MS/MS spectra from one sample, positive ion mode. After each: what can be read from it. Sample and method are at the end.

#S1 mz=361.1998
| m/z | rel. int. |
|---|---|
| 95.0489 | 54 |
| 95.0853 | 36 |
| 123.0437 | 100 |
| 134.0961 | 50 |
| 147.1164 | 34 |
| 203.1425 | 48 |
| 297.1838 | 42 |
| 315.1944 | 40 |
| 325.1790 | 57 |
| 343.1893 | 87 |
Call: Composition C21H29O5+; not identified further. Likely class: Prenol lipids. Observed at 4.7 min.
Fragment ions: m/z 343.1893 C21H27O4+ (H2O lost) | m/z 325.1790 C21H25O3+ (2 H2O lost) | m/z 315.1944 C20H27O3+ (CH2O2 lost) | m/z 297.1838 C20H25O2+ (CH2O2 + H2O lost) | m/z 203.1425 C14H19O+ (C7H10O4 lost) | m/z 147.1164 C11H15+ | m/z 123.0437 C7H7O2+ | m/z 95.0853 C7H11+ | m/z 95.0489 C6H7O+

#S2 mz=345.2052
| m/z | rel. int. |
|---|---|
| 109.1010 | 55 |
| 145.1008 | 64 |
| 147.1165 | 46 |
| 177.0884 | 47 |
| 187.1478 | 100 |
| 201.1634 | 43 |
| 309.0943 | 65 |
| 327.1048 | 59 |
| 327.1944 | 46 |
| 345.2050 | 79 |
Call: Composition C21H29O4+; not identified further. Observed at 4.7 min.
Fragment ions: m/z 345.2050 C21H29O4+ precursor | m/z 327.1944 C21H27O3+ (H2O lost) | m/z 201.1634 C15H21+ (C6H8O4 lost) | m/z 187.1478 C14H19+ (C7H10O4 lost) | m/z 147.1165 C11H15+ (C10H14O4 lost) | m/z 145.1008 C11H13+ | m/z 109.1010 C8H13+

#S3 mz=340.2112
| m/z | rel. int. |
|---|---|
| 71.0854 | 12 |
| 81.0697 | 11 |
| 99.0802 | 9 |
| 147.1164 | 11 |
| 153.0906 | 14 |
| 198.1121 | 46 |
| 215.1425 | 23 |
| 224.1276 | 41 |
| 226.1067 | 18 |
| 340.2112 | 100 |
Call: C18H30NO5+; most likely C18H29NO5 as [M+H]+. No structure assigned. Observed at 4.7 min.
Fragment ions: m/z 340.2112 C18H30NO5+ precursor | m/z 226.1067 C11H16NO4+ (C7H14O lost) | m/z 224.1276 C12H18NO3+ (C6H12O2 lost) | m/z 215.1425 C15H19O+ (C3H11NO4 lost) | m/z 198.1121 C10H16NO3+ (C8H14O2 lost) | m/z 153.0906 C9H13O2+ (C9H17NO3 lost) | m/z 147.1164 C11H15+ (C7H15NO5 lost) | m/z 99.0802 C6H11O+ | m/z 81.0697 C6H9+ | m/z 71.0854 C5H11+

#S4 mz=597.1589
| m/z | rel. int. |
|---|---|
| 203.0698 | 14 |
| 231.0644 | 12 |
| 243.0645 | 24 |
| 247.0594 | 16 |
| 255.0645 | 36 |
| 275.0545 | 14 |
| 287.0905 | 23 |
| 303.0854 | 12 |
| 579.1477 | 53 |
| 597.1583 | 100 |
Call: Composition C30H29O13+; not identified further. Observed at 4.7 min.
Fragment ions: m/z 597.1583 C30H29O13+ precursor | m/z 579.1477 C30H27O12+ (H2O lost) | m/z 303.0854 C16H15O6+ | m/z 287.0905 C16H15O5+ | m/z 275.0545 C14H11O6+ | m/z 255.0645 C15H11O4+ | m/z 247.0594 C13H11O5+ | m/z 243.0645 C14H11O4+ | m/z 231.0644 C13H11O4+ | m/z 203.0698 C12H11O3+

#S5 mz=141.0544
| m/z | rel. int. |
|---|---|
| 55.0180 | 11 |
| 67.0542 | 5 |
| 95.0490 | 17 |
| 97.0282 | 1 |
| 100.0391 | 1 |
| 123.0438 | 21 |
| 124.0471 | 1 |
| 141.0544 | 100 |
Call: Composition C7H9O3+; not identified further. Observed at 4.7 min.
Fragment ions: m/z 141.0544 C7H9O3+ precursor | m/z 123.0438 C7H7O2+ (H2O lost) | m/z 97.0282 C5H5O2+ (C2H4O lost) | m/z 95.0490 C6H7O+ (CH2O2 lost) | m/z 67.0542 C5H7+ (C2H2O3 lost) | m/z 55.0180 C3H3O+ (C4H6O2 lost)

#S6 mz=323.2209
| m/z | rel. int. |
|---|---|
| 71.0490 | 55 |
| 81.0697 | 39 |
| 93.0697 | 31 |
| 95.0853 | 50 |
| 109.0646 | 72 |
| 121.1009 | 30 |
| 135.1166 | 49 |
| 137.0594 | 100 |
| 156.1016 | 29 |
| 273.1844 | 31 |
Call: Composition C19H31O4+; not identified further. Observed at 4.7 min.
Fragment ions: m/z 273.1844 C18H25O2+ (CH6O2 lost) | m/z 137.0594 C8H9O2+ (C11H22O2 lost) | m/z 135.1166 C10H15+ (C9H16O4 lost) | m/z 121.1009 C9H13+ | m/z 109.0646 C7H9O+ | m/z 95.0853 C7H11+ | m/z 93.0697 C7H9+ | m/z 81.0697 C6H9+ | m/z 71.0490 C4H7O+

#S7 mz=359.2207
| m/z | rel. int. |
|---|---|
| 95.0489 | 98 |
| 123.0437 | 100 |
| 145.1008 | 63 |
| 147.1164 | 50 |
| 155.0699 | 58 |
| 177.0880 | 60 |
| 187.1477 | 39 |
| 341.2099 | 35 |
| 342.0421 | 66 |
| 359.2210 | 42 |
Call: Composition C22H31O4+; not identified further. Observed at 4.8 min.
Fragment ions: m/z 359.2210 C22H31O4+ precursor | m/z 341.2099 C22H29O3+ (H2O lost) | m/z 187.1477 C14H19+ (C8H12O4 lost) | m/z 155.0699 C8H11O3+ | m/z 147.1164 C11H15+ | m/z 145.1008 C11H13+ | m/z 123.0437 C7H7O2+ | m/z 95.0489 C6H7O+

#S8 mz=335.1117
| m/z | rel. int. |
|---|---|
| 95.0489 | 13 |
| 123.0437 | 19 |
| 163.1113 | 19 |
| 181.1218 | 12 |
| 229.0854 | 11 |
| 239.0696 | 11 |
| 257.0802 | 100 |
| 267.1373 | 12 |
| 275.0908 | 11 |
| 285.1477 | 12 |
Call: C17H19O7+; most likely C17H18O7 as [M+H]+. No structure assigned. Observed at 4.8 min.
Fragment ions: m/z 275.0908 C15H15O5+ (C2H4O2 lost) | m/z 257.0802 C15H13O4+ (C2H6O3 lost) | m/z 239.0696 C15H11O3+ (C2H8O4 lost) | m/z 229.0854 C14H13O3+ (C3H6O4 lost) | m/z 163.1113 C11H15O+ (C6H4O6 lost) | m/z 123.0437 C7H7O2+ | m/z 95.0489 C6H7O+

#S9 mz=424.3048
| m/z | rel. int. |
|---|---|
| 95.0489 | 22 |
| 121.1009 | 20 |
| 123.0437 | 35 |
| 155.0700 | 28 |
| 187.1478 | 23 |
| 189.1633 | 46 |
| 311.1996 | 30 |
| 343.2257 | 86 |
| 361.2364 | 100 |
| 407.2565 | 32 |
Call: C24H42NO5+; most likely C24H38O5 as [M+NH4]+. No structure assigned. Likely class: Prenol lipids. Observed at 4.8 min.
Fragment ions: m/z 361.2364 C22H33O4+ (C2H9NO lost) | m/z 343.2257 C22H31O3+ (C2H11NO2 lost) | m/z 311.1996 C21H27O2+ (C3H15NO3 lost) | m/z 189.1633 C14H21+ | m/z 187.1478 C14H19+ | m/z 155.0700 C8H11O3+ | m/z 123.0437 C7H7O2+ | m/z 121.1009 C9H13+ | m/z 95.0489 C6H7O+

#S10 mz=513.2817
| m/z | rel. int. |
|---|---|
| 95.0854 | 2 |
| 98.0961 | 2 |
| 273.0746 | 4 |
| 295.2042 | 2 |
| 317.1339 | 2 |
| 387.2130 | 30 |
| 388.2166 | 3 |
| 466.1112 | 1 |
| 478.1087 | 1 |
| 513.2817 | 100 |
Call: C28H42NaO7+; most likely C28H42O7 as [M+Na]+. No structure assigned. Observed at 4.8 min.
Fragment ions: m/z 513.2817 C28H42NaO7+ precursor | m/z 387.2130 C21H32NaO5+ (C7H10O2 lost) | m/z 295.2042 C21H27O+ | m/z 273.0746 C15H13O5+ | m/z 95.0854 C7H11+

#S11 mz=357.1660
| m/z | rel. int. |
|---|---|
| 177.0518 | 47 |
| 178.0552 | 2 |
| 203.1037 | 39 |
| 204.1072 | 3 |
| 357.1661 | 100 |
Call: C19H26NaO5+; most likely C19H26O5 as [M+Na]+. No structure assigned. Observed at 4.8 min.
Fragment ions: m/z 357.1661 C19H26NaO5+ precursor | m/z 203.1037 C11H16NaO2+ (C8H10O3 lost) | m/z 177.0518 C8H10NaO3+ (C11H16O2 lost)

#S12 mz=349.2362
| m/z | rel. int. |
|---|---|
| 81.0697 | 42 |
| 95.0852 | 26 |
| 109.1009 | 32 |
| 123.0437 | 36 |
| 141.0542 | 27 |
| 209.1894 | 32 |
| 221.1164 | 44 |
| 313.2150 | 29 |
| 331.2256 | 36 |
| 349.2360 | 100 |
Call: Composition C21H33O4+; not identified further. Likely class: Prenol lipids. Observed at 4.8 min.
Fragment ions: m/z 349.2360 C21H33O4+ precursor | m/z 331.2256 C21H31O3+ (H2O lost) | m/z 313.2150 C21H29O2+ (2 H2O lost) | m/z 221.1164 C13H17O3+ (C8H16O lost) | m/z 209.1894 C14H25O+ (C7H8O3 lost) | m/z 141.0542 C7H9O3+ | m/z 123.0437 C7H7O2+ | m/z 109.1009 C8H13+ | m/z 95.0852 C7H11+ | m/z 81.0697 C6H9+

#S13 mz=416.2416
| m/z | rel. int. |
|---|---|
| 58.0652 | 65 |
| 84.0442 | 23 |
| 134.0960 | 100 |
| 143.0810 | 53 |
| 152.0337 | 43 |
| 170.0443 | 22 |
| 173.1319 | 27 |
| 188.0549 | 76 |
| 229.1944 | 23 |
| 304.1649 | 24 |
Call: C24H34NO5+; most likely C24H33NO5 as [M+H]+. No structure assigned. Observed at 4.8 min.
Fragment ions: m/z 229.1944 C17H25+ (C7H9NO5 lost) | m/z 188.0549 C7H10NO5+ | m/z 173.1319 C13H17+ | m/z 170.0443 C7H8NO4+ | m/z 152.0337 C7H6NO3+ | m/z 134.0960 C9H12N+ | m/z 84.0442 C4H6NO+ | m/z 58.0652 C3H8N+

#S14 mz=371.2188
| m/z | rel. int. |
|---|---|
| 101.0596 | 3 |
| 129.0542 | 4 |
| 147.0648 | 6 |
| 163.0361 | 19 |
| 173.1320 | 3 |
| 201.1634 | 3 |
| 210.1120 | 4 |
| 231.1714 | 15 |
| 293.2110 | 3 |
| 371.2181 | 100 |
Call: C21H32NaO4+; most likely C21H32O4 as [M+Na]+. No structure assigned. Observed at 4.8 min.
Fragment ions: m/z 371.2181 C21H32NaO4+ precursor | m/z 293.2110 C18H29O3+ (C3H3NaO lost) | m/z 231.1714 C14H24NaO+ (C7H8O3 lost) | m/z 201.1634 C15H21+ (C6H11NaO4 lost) | m/z 173.1320 C13H17+ (C8H15NaO4 lost) | m/z 163.0361 C7H8NaO3+ | m/z 147.0648 C6H11O4+ | m/z 129.0542 C6H9O3+ | m/z 101.0596 C5H9O2+

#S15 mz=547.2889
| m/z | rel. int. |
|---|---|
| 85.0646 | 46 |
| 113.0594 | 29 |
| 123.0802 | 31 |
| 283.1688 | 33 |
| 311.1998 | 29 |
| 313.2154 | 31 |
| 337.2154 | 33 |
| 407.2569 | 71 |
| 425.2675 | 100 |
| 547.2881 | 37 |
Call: Tentative composition C30H43O9+. Observed at 4.9 min.
Fragment ions: m/z 547.2881 C30H43O9+ precursor | m/z 425.2675 C27H37O4+ (C3H6O5 lost) | m/z 407.2569 C27H35O3+ (C3H8O6 lost) | m/z 337.2154 C23H29O2+ | m/z 313.2154 C21H29O2+ | m/z 311.1998 C21H27O2+ | m/z 283.1688 C19H23O2+ | m/z 123.0802 C8H11O+ | m/z 113.0594 C6H9O2+ | m/z 85.0646 C5H9O+

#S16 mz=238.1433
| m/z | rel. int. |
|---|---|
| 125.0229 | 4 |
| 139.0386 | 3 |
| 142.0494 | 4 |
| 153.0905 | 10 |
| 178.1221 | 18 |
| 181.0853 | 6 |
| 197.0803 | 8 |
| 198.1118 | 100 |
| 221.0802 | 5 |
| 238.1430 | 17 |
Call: Composition C13H20NO3+; not identified further. Observed at 4.9 min.
Fragment ions: m/z 238.1430 C13H20NO3+ precursor | m/z 198.1118 C10H16NO3+ (C3H4 lost) | m/z 181.0853 C10H13O3+ (C3H7N lost) | m/z 178.1221 C11H16NO+ (C2H4O2 lost) | m/z 153.0905 C9H13O2+ (C4H7NO lost) | m/z 142.0494 C6H8NO3+ (C7H12 lost)

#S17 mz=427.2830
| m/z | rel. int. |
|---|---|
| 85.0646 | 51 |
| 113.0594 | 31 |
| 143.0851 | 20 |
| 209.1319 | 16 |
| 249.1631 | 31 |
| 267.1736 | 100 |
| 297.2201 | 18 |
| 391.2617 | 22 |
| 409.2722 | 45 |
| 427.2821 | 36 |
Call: Composition C27H39O4+; not identified further. Likely class: Steroids and steroid derivatives. Observed at 4.9 min.
Fragment ions: m/z 427.2821 C27H39O4+ precursor | m/z 409.2722 C27H37O3+ (H2O lost) | m/z 391.2617 C27H35O2+ (2 H2O lost) | m/z 297.2201 C21H29O+ (C6H10O3 lost) | m/z 267.1736 C19H23O+ (C8H16O3 lost) | m/z 249.1631 C19H21+ (C8H18O4 lost) | m/z 209.1319 C16H17+ | m/z 143.0851 C11H11+ | m/z 113.0594 C6H9O2+ | m/z 85.0646 C5H9O+

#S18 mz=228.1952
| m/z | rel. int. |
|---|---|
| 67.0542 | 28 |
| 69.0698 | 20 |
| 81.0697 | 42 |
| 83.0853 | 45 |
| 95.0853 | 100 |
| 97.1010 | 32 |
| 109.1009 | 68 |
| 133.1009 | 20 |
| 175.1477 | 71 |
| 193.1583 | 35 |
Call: Composition C13H26NO2+; not identified further. Likely class: Fatty Acyls. Observed at 4.9 min.
Fragment ions: m/z 193.1583 C13H21O+ (H2O + NH3 lost) | m/z 175.1477 C13H19+ (2 H2O + NH3 lost) | m/z 133.1009 C10H13+ (C3H13NO2 lost) | m/z 109.1009 C8H13+ (C5H13NO2 lost) | m/z 97.1010 C7H13+ (C6H13NO2 lost) | m/z 95.0853 C7H11+ (C6H15NO2 lost) | m/z 83.0853 C6H11+ (C7H15NO2 lost) | m/z 81.0697 C6H9+ (C7H17NO2 lost) | m/z 69.0698 C5H9+ (C8H17NO2 lost) | m/z 67.0542 C5H7+ (C8H19NO2 lost)

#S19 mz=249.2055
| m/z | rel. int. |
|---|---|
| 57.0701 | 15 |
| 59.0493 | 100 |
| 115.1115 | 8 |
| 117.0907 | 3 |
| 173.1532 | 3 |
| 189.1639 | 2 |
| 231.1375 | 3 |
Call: C13H29O4+; most likely C13H28O4 as [M+H]+. No structure assigned. Likely class: Organooxygen compounds. Observed at 4.9 min.
Fragment ions: m/z 115.1115 C7H15O+ (C6H14O3 lost) | m/z 59.0493 C3H7O+ (C10H22O3 lost) | m/z 57.0701 C4H9+ (C9H20O4 lost)
Possible structures for C13H28O4 [M+H]+ (probability): 2-[2-(2-butoxypropoxy)propoxy]propan-1-ol, CCCCOC(C)COC(C)COC(C)CO, p=0.06 | 3-[3-(3-butoxypropoxy)propoxy]propan-1-ol, CCCCOCCCOCCCOCCCO, p=0.06 | none of these, p=0.88

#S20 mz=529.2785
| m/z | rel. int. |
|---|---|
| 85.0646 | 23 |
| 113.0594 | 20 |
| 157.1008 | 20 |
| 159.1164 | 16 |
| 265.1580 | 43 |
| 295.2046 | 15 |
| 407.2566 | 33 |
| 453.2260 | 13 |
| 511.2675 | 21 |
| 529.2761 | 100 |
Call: Composition C30H41O8+; not identified further. Observed at 5.0 min.
Fragment ions: m/z 529.2761 C30H41O8+ precursor | m/z 511.2675 C30H39O7+ (H2O lost) | m/z 453.2260 C27H33O6+ (C3H8O2 lost) | m/z 407.2566 C27H35O3+ (C3H6O5 lost) | m/z 295.2046 C21H27O+ | m/z 265.1580 C19H21O+ | m/z 159.1164 C12H15+ | m/z 157.1008 C12H13+ | m/z 113.0594 C6H9O2+ | m/z 85.0646 C5H9O+

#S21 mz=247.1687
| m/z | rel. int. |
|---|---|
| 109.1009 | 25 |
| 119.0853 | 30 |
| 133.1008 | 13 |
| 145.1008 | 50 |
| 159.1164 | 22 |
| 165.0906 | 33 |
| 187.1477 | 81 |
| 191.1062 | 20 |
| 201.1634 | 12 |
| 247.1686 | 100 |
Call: Composition C16H23O2+; not identified further. Observed at 5.0 min.
Fragment ions: m/z 247.1686 C16H23O2+ precursor | m/z 201.1634 C15H21+ (CH2O2 lost) | m/z 191.1062 C12H15O2+ (C4H8 lost) | m/z 187.1477 C14H19+ (C2H4O2 lost) | m/z 165.0906 C10H13O2+ (C6H10 lost) | m/z 159.1164 C12H15+ (C4H8O2 lost) | m/z 145.1008 C11H13+ (C5H10O2 lost) | m/z 133.1008 C10H13+ (C6H10O2 lost) | m/z 119.0853 C9H11+ (C7H12O2 lost) | m/z 109.1009 C8H13+ (C8H10O2 lost)

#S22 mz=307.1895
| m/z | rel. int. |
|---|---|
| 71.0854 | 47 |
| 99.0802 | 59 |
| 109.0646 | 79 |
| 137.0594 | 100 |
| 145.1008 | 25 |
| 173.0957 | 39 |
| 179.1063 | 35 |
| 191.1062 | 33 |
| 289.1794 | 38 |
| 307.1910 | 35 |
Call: Composition C18H27O4+; not identified further. Observed at 5.0 min.
Fragment ions: m/z 307.1910 C18H27O4+ precursor | m/z 289.1794 C18H25O3+ (H2O lost) | m/z 191.1062 C12H15O2+ (C6H12O2 lost) | m/z 179.1063 C11H15O2+ (C7H12O2 lost) | m/z 173.0957 C12H13O+ (C6H14O3 lost) | m/z 145.1008 C11H13+ (C7H14O4 lost) | m/z 137.0594 C8H9O2+ (C10H18O2 lost) | m/z 109.0646 C7H9O+ (C11H18O3 lost) | m/z 99.0802 C6H11O+ | m/z 71.0854 C5H11+

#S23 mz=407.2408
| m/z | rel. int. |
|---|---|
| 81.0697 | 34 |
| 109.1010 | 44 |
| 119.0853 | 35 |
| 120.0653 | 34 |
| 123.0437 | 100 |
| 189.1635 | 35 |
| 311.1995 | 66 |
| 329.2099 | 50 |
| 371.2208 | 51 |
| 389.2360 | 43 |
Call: C23H35O6+; most likely C23H34O6 as [M+H]+. No structure assigned. Observed at 5.0 min.
Fragment ions: m/z 371.2208 C23H31O4+ (2 H2O lost) | m/z 329.2099 C21H29O3+ (C2H6O3 lost) | m/z 311.1995 C21H27O2+ (C2H8O4 lost) | m/z 189.1635 C14H21+ | m/z 123.0437 C7H7O2+ | m/z 119.0853 C9H11+ | m/z 109.1010 C8H13+ | m/z 81.0697 C6H9+

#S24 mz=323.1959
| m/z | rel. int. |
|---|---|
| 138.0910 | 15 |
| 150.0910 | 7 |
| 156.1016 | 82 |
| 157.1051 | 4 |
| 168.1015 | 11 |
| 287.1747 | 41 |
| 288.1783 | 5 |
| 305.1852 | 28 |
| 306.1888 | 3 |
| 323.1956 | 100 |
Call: Tentative composition C17H27N2O4+. Observed at 5.0 min.
Fragment ions: m/z 323.1956 C17H27N2O4+ precursor | m/z 305.1852 C17H25N2O3+ (H2O lost) | m/z 287.1747 C17H23N2O2+ (2 H2O lost) | m/z 168.1015 C9H14NO2+ (C8H13NO2 lost) | m/z 156.1016 C8H14NO2+ (C9H13NO2 lost) | m/z 150.0910 C9H12NO+ (C8H15NO3 lost) | m/z 138.0910 C8H12NO+ (C9H15NO3 lost)

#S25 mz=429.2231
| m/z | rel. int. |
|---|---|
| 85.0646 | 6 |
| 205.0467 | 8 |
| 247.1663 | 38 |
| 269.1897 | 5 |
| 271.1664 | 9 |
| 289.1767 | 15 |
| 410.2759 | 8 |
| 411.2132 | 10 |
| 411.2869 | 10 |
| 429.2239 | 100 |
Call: C23H34NaO6+; most likely C23H34O6 as [M+Na]+. No structure assigned. Observed at 5.0 min.
Fragment ions: m/z 429.2239 C23H34NaO6+ precursor | m/z 411.2132 C23H32NaO5+ (H2O lost) | m/z 289.1767 C16H26NaO3+ (C7H8O3 lost) | m/z 271.1664 C16H24NaO2+ (C7H10O4 lost) | m/z 269.1897 C19H25O+ (C4H9NaO5 lost) | m/z 247.1663 C14H24NaO2+ (C9H10O4 lost) | m/z 205.0467 C9H10NaO4+ | m/z 85.0646 C5H9O+

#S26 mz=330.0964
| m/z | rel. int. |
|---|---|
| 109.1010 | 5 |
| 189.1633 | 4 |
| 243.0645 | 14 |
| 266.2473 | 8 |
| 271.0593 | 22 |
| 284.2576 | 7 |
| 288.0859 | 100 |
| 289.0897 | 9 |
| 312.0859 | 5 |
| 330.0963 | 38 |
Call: C17H16NO6+; most likely C17H15NO6 as [M+H]+. No structure assigned. Observed at 5.0 min.
Fragment ions: m/z 330.0963 C17H16NO6+ precursor | m/z 312.0859 C17H14NO5+ (H2O lost) | m/z 288.0859 C15H14NO5+ (C2H2O lost) | m/z 271.0593 C15H11O5+ (C2H5NO lost) | m/z 243.0645 C14H11O4+ (C3H5NO2 lost)

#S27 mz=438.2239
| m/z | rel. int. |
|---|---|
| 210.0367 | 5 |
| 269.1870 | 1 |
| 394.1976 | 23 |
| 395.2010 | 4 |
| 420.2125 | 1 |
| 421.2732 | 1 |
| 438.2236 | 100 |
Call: C24H33NNaO5+; most likely C24H33NO5 as [M+Na]+. No structure assigned. Observed at 5.0 min.
Fragment ions: m/z 438.2236 C24H33NNaO5+ precursor | m/z 394.1976 C22H29NNaO4+ (C2H4O lost) | m/z 269.1870 C17H26NaO+ (C7H7NO4 lost) | m/z 210.0367 C7H9NNaO5+

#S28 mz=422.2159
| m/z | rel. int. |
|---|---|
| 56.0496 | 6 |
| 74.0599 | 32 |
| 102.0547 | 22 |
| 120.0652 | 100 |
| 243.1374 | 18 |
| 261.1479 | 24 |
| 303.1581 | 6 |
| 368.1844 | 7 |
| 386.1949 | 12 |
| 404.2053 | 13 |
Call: C22H32NO7+; most likely C22H31NO7 as [M+H]+. No structure assigned. Likely class: Carboxylic acids and derivatives. Observed at 5.0 min.
Fragment ions: m/z 404.2053 C22H30NO6+ (H2O lost) | m/z 386.1949 C22H28NO5+ (2 H2O lost) | m/z 368.1844 C22H26NO4+ (3 H2O lost) | m/z 303.1581 C18H23O4+ (C4H9NO3 lost) | m/z 261.1479 C16H21O3+ (C6H11NO4 lost) | m/z 243.1374 C16H19O2+ (C6H13NO5 lost) | m/z 120.0652 C4H10NO3+ | m/z 102.0547 C4H8NO2+ | m/z 74.0599 C3H8NO+ | m/z 56.0496 C3H6N+

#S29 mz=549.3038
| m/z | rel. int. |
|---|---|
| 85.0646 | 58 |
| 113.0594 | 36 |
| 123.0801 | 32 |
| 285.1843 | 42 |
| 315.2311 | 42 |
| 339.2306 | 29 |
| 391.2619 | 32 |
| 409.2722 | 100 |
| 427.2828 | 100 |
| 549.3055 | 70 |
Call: Tentative composition C30H45O9+. Observed at 5.0 min.
Fragment ions: m/z 549.3055 C30H45O9+ precursor | m/z 427.2828 C27H39O4+ (C3H6O5 lost) | m/z 409.2722 C27H37O3+ (C3H8O6 lost) | m/z 391.2619 C27H35O2+ (C3H10O7 lost) | m/z 339.2306 C23H31O2+ | m/z 315.2311 C21H31O2+ | m/z 285.1843 C19H25O2+ | m/z 123.0801 C8H11O+ | m/z 113.0594 C6H9O2+ | m/z 85.0646 C5H9O+

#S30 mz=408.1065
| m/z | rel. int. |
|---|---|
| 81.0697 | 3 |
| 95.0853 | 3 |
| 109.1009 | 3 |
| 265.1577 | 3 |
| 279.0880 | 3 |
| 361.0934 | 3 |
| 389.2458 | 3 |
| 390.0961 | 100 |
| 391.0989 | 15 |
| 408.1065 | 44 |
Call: Tentative composition C22H18NO7+. Observed at 5.1 min.
Fragment ions: m/z 408.1065 C22H18NO7+ precursor | m/z 390.0961 C22H16NO6+ (H2O lost)

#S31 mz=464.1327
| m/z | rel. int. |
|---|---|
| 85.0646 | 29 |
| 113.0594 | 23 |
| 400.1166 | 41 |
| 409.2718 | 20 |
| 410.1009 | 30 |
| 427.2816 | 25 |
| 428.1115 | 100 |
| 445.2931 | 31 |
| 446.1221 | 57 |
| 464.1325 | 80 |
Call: C25H22NO8+; most likely C25H21NO8 as [M+H]+. No structure assigned. Observed at 5.1 min.
Fragment ions: m/z 464.1325 C25H22NO8+ precursor | m/z 446.1221 C25H20NO7+ (H2O lost) | m/z 428.1115 C25H18NO6+ (2 H2O lost) | m/z 410.1009 C25H16NO5+ (3 H2O lost) | m/z 400.1166 C24H18NO5+ (CH2O2 + H2O lost) | m/z 113.0594 C6H9O2+ | m/z 85.0646 C5H9O+
Possible structures for C25H21NO8 [M+H]+ (probability): Cc1cc2cc3c(c(O)c2c(=O)[nH]1)-c1c(c(O)c2oc4c(c(=O)c2c1O)C(O)CCC4O)CC3 (in silico), p=0.05 | COc1c2c(c(O)c3c(=O)c4c(oc13)C(O)CCC4O)-c1c(cc3cc[nH]c(=O)c3c1O)CC2 (in silico), p=0.05 | none of these, p=0.90

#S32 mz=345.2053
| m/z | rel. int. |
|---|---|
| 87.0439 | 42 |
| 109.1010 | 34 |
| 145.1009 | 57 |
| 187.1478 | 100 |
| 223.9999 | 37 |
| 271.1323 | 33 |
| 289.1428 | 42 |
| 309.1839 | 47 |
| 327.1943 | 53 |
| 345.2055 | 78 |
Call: Composition C21H29O4+; not identified further. Observed at 5.1 min.
Fragment ions: m/z 345.2055 C21H29O4+ precursor | m/z 327.1943 C21H27O3+ (H2O lost) | m/z 309.1839 C21H25O2+ (2 H2O lost) | m/z 289.1428 C17H21O4+ (C4H8 lost) | m/z 271.1323 C17H19O3+ (C4H10O lost) | m/z 187.1478 C14H19+ (C7H10O4 lost) | m/z 145.1009 C11H13+ | m/z 109.1010 C8H13+ | m/z 87.0439 C4H7O2+

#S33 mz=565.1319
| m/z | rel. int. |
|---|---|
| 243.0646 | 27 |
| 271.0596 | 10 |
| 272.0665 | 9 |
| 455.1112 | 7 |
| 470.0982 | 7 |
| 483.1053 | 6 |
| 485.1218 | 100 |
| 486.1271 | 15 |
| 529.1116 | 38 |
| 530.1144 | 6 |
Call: C29H25O12+; most likely C29H24O12 as [M+H]+. No structure assigned. Observed at 5.1 min.
Fragment ions: m/z 529.1116 C29H21O10+ (2 H2O lost) | m/z 485.1218 C28H21O8+ (CH4O4 lost) | m/z 483.1053 C28H19O8+ (CH6O4 lost) | m/z 455.1112 C27H19O7+ (C2H6O5 lost) | m/z 271.0596 C15H11O5+ | m/z 243.0646 C14H11O4+
Possible structures for C29H24O12 [M+H]+ (probability): COc1cc(O)c(C(=O)O)c(-c2c(C)cc(O)c(O)c2-c2c(O)c(O)cc(C)c2-c2cc(O)cc(O)c2C(=O)O)c1 (in silico), p=0.13 | none of these, p=0.87

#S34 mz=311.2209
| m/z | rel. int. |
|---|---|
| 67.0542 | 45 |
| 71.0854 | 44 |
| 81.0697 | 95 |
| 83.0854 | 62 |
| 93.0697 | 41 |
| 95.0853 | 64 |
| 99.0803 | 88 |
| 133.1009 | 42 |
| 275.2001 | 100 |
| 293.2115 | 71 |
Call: Composition C18H31O4+; not identified further. Observed at 5.1 min.
Fragment ions: m/z 293.2115 C18H29O3+ (H2O lost) | m/z 275.2001 C18H27O2+ (2 H2O lost) | m/z 133.1009 C10H13+ (C8H18O4 lost) | m/z 99.0803 C6H11O+ | m/z 95.0853 C7H11+ | m/z 93.0697 C7H9+ | m/z 83.0854 C6H11+ | m/z 81.0697 C6H9+ | m/z 71.0854 C5H11+ | m/z 67.0542 C5H7+

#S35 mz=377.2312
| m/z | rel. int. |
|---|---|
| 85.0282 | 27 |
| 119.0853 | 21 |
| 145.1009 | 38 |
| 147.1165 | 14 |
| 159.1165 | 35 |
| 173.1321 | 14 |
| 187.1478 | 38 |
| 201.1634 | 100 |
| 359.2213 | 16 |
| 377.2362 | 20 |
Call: Composition C22H33O5+; not identified further. Observed at 5.1 min.
Fragment ions: m/z 359.2213 C22H31O4+ (H2O lost) | m/z 201.1634 C15H21+ (C7H12O5 lost) | m/z 187.1478 C14H19+ (C8H14O5 lost) | m/z 173.1321 C13H17+ | m/z 159.1165 C12H15+ | m/z 147.1165 C11H15+ | m/z 145.1009 C11H13+ | m/z 119.0853 C9H11+ | m/z 85.0282 C4H5O2+

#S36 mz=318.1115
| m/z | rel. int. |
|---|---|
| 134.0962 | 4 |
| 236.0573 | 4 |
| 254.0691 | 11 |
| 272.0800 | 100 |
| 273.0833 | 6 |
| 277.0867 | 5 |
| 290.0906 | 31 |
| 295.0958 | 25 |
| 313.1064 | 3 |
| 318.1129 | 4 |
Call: Unassigned. Observed at 5.2 min.

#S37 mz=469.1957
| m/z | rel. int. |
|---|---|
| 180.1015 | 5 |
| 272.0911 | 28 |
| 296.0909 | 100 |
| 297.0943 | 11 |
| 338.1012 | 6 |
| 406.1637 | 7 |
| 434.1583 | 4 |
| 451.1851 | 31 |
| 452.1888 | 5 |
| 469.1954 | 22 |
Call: C25H29N2O7+; most likely C25H28N2O7 as [M+H]+. No structure assigned. Observed at 5.2 min.
Fragment ions: m/z 469.1954 C25H29N2O7+ precursor | m/z 451.1851 C25H27N2O6+ (H2O lost) | m/z 406.1637 C24H24NO5+ (CH5NO2 lost) | m/z 338.1012 C19H16NO5+ (C6H13NO2 lost) | m/z 296.0909 C17H14NO4+ (C8H15NO3 lost) | m/z 272.0911 C15H14NO4+ (C10H15NO3 lost) | m/z 180.1015 C10H14NO2+

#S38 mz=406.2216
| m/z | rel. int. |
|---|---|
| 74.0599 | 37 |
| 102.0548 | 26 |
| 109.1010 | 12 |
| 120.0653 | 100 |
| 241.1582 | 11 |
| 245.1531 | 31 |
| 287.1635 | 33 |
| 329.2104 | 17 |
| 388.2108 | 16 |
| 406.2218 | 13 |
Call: C22H32NO6+; most likely C22H31NO6 as [M+H]+. No structure assigned. Likely class: Carboxylic acids and derivatives. Observed at 5.2 min.
Fragment ions: m/z 406.2218 C22H32NO6+ precursor | m/z 388.2108 C22H30NO5+ (H2O lost) | m/z 329.2104 C21H29O3+ (CH3NO3 lost) | m/z 287.1635 C18H23O3+ (C4H9NO3 lost) | m/z 245.1531 C16H21O2+ (C6H11NO4 lost) | m/z 241.1582 C17H21O+ (C5H11NO5 lost) | m/z 120.0653 C4H10NO3+ | m/z 109.1010 C8H13+ | m/z 102.0548 C4H8NO2+ | m/z 74.0599 C3H8NO+

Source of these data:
Organism: Alternaria
MS platform: Q Exactive
This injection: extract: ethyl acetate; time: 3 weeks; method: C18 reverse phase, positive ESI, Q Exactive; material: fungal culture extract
Dataset: Chemical and Genetic Fungal Diversity
Tags: LCMS, ALTERNARIA
